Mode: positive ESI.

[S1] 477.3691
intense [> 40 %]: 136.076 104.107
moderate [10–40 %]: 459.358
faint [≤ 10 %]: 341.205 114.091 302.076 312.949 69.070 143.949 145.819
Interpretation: Tentative composition C28H49N2O4+. Likely class: Carboxylic acids and derivatives. (p = 0.81). tR 6.8 min.
Fragment ions: m/z 459.358 C28H47N2O3+ (loss of H2O) | m/z 136.076 C8H10NO+ | m/z 114.091 C6H12NO+ | m/z 104.107 C5H14NO+ | m/z 69.070 C5H9+

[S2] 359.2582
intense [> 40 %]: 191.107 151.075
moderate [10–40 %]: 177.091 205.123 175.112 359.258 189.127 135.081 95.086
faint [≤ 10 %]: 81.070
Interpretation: Ion formula C23H35O3+; adduct and structure open. (p = 1.00). tR 6.8 min.
Fragment ions: m/z 359.258 C23H35O3+ (precursor) | m/z 205.123 C13H17O2+ | m/z 191.107 C12H15O2+ | m/z 189.127 C13H17O+ | m/z 177.091 C11H13O2+ | m/z 175.112 C12H15O+ | m/z 151.075 C9H11O2+ | m/z 135.081 C9H11O+ | m/z 95.086 C7H11+ | m/z 81.070 C6H9+

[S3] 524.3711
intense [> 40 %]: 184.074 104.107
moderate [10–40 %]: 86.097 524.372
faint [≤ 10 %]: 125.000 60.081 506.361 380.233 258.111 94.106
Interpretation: Lipid: LPC 18:0 (C26H54NO7P, [M+H]+). tR 6.9 min.
Fragment ions: m/z 524.372 C26H55NO7P+ (precursor) | m/z 184.074 C5H15NO4P+ | m/z 125.000 C2H6O4P+ | m/z 104.107 C5H14NO+ | m/z 86.097 C5H12N+

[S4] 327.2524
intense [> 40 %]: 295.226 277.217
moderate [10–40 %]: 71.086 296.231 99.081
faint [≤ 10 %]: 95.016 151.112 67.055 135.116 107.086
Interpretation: Ion C19H35O4+, likely [M+H]+ of C19H34O4; structure open. (p = 0.97). tR 6.9 min.
Possible structures for C19H34O4 [M+H]+ (probability): methyl 10,13-dioxooctadecanoate, CCCCCC(=O)CCC(=O)CCCCCCCCC(=O)OC (0.05) | dimethyl heptadec-8-enedioate, COC(=O)CCCCCCC=CCCCCCCCC(=O)OC (0.04) | methyl 9,12-dioxooctadecanoate, CCCCCCC(=O)CCC(=O)CCCCCCCC(=O)OC (0.03) | other (0.88)
Fragment ions: m/z 295.226 C18H31O3+ (loss of CH4O) | m/z 277.217 C18H29O2+ (loss of CH6O2) | m/z 151.112 C10H15O+ | m/z 135.116 C10H15+ | m/z 107.086 C8H11+ | m/z 99.081 C6H11O+ | m/z 71.086 C5H11+ | m/z 67.055 C5H7+

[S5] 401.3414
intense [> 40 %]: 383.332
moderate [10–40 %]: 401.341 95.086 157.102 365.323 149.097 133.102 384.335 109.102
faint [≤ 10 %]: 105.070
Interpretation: Ion formula C27H45O2+; adduct and structure open. (p = 1.00). tR 6.9 min.
Fragment ions: m/z 401.341 C27H45O2+ (precursor) | m/z 383.332 C27H43O+ (loss of H2O) | m/z 157.102 C12H13+ | m/z 149.097 C10H13O+ | m/z 133.102 C10H13+ | m/z 109.102 C8H13+ | m/z 105.070 C8H9+ | m/z 95.086 C7H11+

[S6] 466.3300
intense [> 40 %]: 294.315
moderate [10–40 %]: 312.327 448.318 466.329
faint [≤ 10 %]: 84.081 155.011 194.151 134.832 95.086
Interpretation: Ion C23H49NO6P+, likely [M+H]+ of C23H48NO6P; structure open. (p = 0.96). tR 7.0 min.
Fragment ions: m/z 466.329 C23H49NO6P+ (precursor) | m/z 448.318 C23H47NO5P+ (loss of H2O) | m/z 312.327 C20H42NO+ | m/z 294.315 C20H40N+ | m/z 155.011 C3H8O5P+ | m/z 95.086 C7H11+ | m/z 84.081 C5H10N+

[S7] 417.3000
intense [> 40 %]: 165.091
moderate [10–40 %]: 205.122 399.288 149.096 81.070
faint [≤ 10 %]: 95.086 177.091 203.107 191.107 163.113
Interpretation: Ion formula C26H41O4+; adduct and structure open. Likely class: Prenol lipids. (p = 1.00). tR 7.0 min.
Fragment ions: m/z 205.122 C13H17O2+ | m/z 203.107 C13H15O2+ | m/z 191.107 C12H15O2+ | m/z 177.091 C11H13O2+ | m/z 165.091 C10H13O2+ | m/z 163.113 C11H15O+ | m/z 149.096 C10H13O+ | m/z 95.086 C7H11+ | m/z 81.070 C6H9+

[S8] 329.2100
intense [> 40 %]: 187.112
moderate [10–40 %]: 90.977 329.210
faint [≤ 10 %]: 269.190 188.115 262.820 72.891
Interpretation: Ion C21H29O3+, likely [M+H]+ of C21H28O3; structure open. (p = 0.94). tR 7.0 min.
Possible structures for C21H28O3 [M+H]+ (probability): methyl 7-oxodehydroabietate, COC(=O)C1(C)CCCC2(C)c3ccc(C(C)C)cc3C(=O)CC12 (0.49) | COC(=O)C1(C)CCCC2(C)c3cc(O)c(C(C)C)cc3C=CC12 (0.14) | C=C(C)c1cc(O)cc2c1CCC1C(C)(C(=O)OC)CCCC21C (0.06) | other (0.31)
Fragment ions: m/z 329.210 C21H29O3+ (precursor) | m/z 269.190 C19H25O+ (loss of C2H4O2) | m/z 187.112 C13H15O+

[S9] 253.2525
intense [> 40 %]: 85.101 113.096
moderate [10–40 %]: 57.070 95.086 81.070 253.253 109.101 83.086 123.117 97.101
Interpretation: Ion formula C17H33O+; adduct and structure open. (p = 1.00). tR 7.1 min.
Fragment ions: m/z 253.253 C17H33O+ (precursor) | m/z 123.117 C9H15+ | m/z 113.096 C7H13O+ | m/z 109.101 C8H13+ | m/z 97.101 C7H13+ | m/z 95.086 C7H11+ | m/z 85.101 C6H13+ | m/z 83.086 C6H11+ | m/z 81.070 C6H9+ | m/z 57.070 C4H9+

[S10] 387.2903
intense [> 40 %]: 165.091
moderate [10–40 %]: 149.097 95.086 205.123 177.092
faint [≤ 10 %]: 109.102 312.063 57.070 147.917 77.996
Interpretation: Ion formula C25H39O3+; adduct and structure open. (p = 0.99). tR 7.1 min.
Possible structures for C25H38O3 [M+H]+ (probability): CC(=O)C(C)CCCC(C)=CCCC1(C)CCc2c(C)c(O)c(C)c(C)c2O1 (0.16) | CCCCCCCC=CCC1(C)CCc2c(C)c(OC(C)=O)c(C)c(C)c2O1 (0.04) | other (0.80)
Fragment ions: m/z 205.123 C13H17O2+ | m/z 177.092 C11H13O2+ | m/z 165.091 C10H13O2+ | m/z 149.097 C10H13O+ | m/z 109.102 C8H13+ | m/z 95.086 C7H11+ | m/z 57.070 C4H9+

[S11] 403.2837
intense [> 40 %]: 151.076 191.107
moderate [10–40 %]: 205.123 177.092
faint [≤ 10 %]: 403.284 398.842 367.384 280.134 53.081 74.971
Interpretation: Ion formula C25H39O4+; adduct and structure open. (p = 1.00). tR 7.1 min.
Fragment ions: m/z 403.284 C25H39O4+ (precursor) | m/z 205.123 C13H17O2+ | m/z 191.107 C12H15O2+ | m/z 177.092 C11H13O2+ | m/z 151.076 C9H11O2+

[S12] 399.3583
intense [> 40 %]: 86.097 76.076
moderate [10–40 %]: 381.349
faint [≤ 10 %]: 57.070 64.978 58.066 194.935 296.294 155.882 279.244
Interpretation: Ion C23H47N2O3+, likely [M+H]+ of C23H46N2O3; structure open. (p = 0.93). tR 7.1 min.
Fragment ions: m/z 381.349 C23H45N2O2+ (loss of H2O) | m/z 86.097 C5H12N+ | m/z 76.076 C3H10NO+ | m/z 58.066 C3H8N+ | m/z 57.070 C4H9+

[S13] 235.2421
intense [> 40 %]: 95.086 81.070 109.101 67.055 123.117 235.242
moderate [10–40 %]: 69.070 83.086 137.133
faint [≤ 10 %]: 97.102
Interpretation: Ion formula C17H31+; adduct and structure open. (p = 1.00). tR 7.2 min.
Possible structures (probability): heptadeca-8,10-dien-7-ol, CCCCCCC=CC=CC(O)CCCCCC as [M+H-H2O]+ (0.14) | heptadeca-9,11-dien-8-ol, CCCCCC=CC=CC(O)CCCCCCC as [M+H-H2O]+ (0.14) | heptadeca-7,9-dien-6-ol, CCCCCCCC=CC=CC(O)CCCCC as [M+H-H2O]+ (0.13) | 3Z,6Z,9Z-Heptadecatriene, CCC=CCC=CCC=CCCCCCCC as [M+H]+ (0.08) | other (0.51)
Fragment ions: m/z 235.242 C17H31+ (precursor) | m/z 137.133 C10H17+ (loss of C7H14) | m/z 123.117 C9H15+ | m/z 109.101 C8H13+ | m/z 97.102 C7H13+ | m/z 95.086 C7H11+ | m/z 83.086 C6H11+ | m/z 81.070 C6H9+ | m/z 69.070 C5H9+ | m/z 67.055 C5H7+

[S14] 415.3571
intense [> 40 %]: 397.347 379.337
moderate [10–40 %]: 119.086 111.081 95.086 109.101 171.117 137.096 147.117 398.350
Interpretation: Ion C28H47O2+, likely [M+H]+ of C28H46O2; structure open. (p = 0.88). tR 7.4 min.
Fragment ions: m/z 397.347 C28H45O+ (loss of H2O) | m/z 379.337 C28H43+ (loss of 2 H2O) | m/z 171.117 C13H15+ | m/z 147.117 C11H15+ | m/z 137.096 C9H13O+ | m/z 119.086 C9H11+ | m/z 111.081 C7H11O+ | m/z 109.101 C8H13+ | m/z 95.086 C7H11+

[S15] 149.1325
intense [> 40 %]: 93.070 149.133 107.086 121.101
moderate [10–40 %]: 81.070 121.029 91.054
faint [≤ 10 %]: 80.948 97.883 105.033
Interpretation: Ion formula C11H17+; adduct and structure open. (p = 1.00). tR 7.5 min.
Fragment ions: m/z 149.133 C11H17+ (precursor) | m/z 121.101 C9H13+ (loss of C2H4) | m/z 107.086 C8H11+ (loss of C3H6) | m/z 93.070 C7H9+ (loss of C4H8) | m/z 91.054 C7H7+ (loss of C4H10) | m/z 81.070 C6H9+ (loss of C5H8)

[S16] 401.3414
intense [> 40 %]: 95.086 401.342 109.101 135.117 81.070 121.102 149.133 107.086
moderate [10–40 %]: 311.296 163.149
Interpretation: Ion formula C27H45O2+; adduct and structure open. (p = 1.00). tR 7.8 min.
Possible structures for C27H46O3 [M+H-H2O]+ (probability): 3beta-Hydroxy-5beta-cholestan-26-oic acid, CC(CCCC(C)C1CCC2C3CCC4CC(O)CCC4(C)C3CCC12C)C(=O)O (0.26) | CC(CCCC(C)C1CCC2C3CCC4CCCC(O)C4(C)C3CCC12C)C(=O)O (0.04) | CCC1CC2C3CCC(C(C)CC(C)C(=O)O)C3(C)CCC2C2(C)CCC(O)CC12 (0.03) | other (0.67)
Fragment ions: m/z 401.342 C27H45O2+ (precursor) | m/z 163.149 C12H19+ | m/z 149.133 C11H17+ | m/z 135.117 C10H15+ | m/z 121.102 C9H13+ | m/z 109.101 C8H13+ | m/z 107.086 C8H11+ | m/z 95.086 C7H11+ | m/z 81.070 C6H9+

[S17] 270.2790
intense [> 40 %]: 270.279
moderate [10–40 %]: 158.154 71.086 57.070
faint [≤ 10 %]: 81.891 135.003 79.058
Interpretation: Ion C17H36NO+, likely [M+H]+ of C17H35NO; structure open. (p = 0.97). tR 7.9 min.
Possible structures for C17H35NO [M+H]+ (probability): N,N-bis(2-ethylhexyl)formamide, CCCCC(CC)CN(C=O)CC(CC)CCCC (0.28) | N,N-dioctylformamide, CCCCCCCCN(C=O)CCCCCCCC (0.06) | N-octylnonanamide, CCCCCCCCNC(=O)CCCCCCCC (0.04) | other (0.62)
Fragment ions: m/z 270.279 C17H36NO+ (precursor) | m/z 158.154 C9H20NO+ | m/z 71.086 C5H11+ | m/z 57.070 C4H9+

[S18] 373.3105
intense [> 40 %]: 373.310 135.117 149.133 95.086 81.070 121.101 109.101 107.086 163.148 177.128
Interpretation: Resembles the [M+H-H2O]+ spectrum of Lithocholic acid (CC(CCC(=O)O)C1CCC2C3CCC4CC(O)CCC4(C)C3CCC12C, m/z 359.2945); the precursor differs by +CH2. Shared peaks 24, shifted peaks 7. That gives C25H41O2+. Likely change: one more CH2 (methylated form or homolog). The link is tentative. tR 8.0 min.
Fragment ions: m/z 373.310 C25H41O2+ (precursor) | m/z 177.128 C12H17O+ | m/z 163.148 C12H19+ | m/z 149.133 C11H17+ | m/z 135.117 C10H15+ | m/z 121.101 C9H13+ | m/z 109.101 C8H13+ | m/z 107.086 C8H11+ | m/z 95.086 C7H11+ | m/z 81.070 C6H9+

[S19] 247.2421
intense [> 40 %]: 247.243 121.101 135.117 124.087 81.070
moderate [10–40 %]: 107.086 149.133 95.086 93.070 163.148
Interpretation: Ion formula C18H31+; adduct and structure open. (p = 1.00). tR 8.0 min.
Fragment ions: m/z 247.243 C18H31+ (precursor) | m/z 163.148 C12H19+ (loss of C6H12) | m/z 149.133 C11H17+ (loss of C7H14) | m/z 135.117 C10H15+ | m/z 121.101 C9H13+ | m/z 107.086 C8H11+ | m/z 95.086 C7H11+ | m/z 93.070 C7H9+ | m/z 81.070 C6H9+

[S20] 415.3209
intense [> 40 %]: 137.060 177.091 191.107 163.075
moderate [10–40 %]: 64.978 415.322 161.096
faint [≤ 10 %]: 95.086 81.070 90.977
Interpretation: Ion formula C27H43O3+; adduct and structure open. (p = 0.99). tR 8.0 min.
Fragment ions: m/z 415.322 C27H43O3+ (precursor) | m/z 191.107 C12H15O2+ | m/z 177.091 C11H13O2+ | m/z 163.075 C10H11O2+ | m/z 161.096 C11H13O+ | m/z 137.060 C8H9O2+ | m/z 95.086 C7H11+ | m/z 81.070 C6H9+

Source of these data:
Species: Rattus norvegicus
MS platform: Q Exactive
Preparation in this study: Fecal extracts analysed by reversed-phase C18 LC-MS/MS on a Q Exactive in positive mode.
Run details: treatment: prebiotic diet; setting: normal light-dark cycle; material: feces
Title: ONR Primary - Rat - fecal
MassIVE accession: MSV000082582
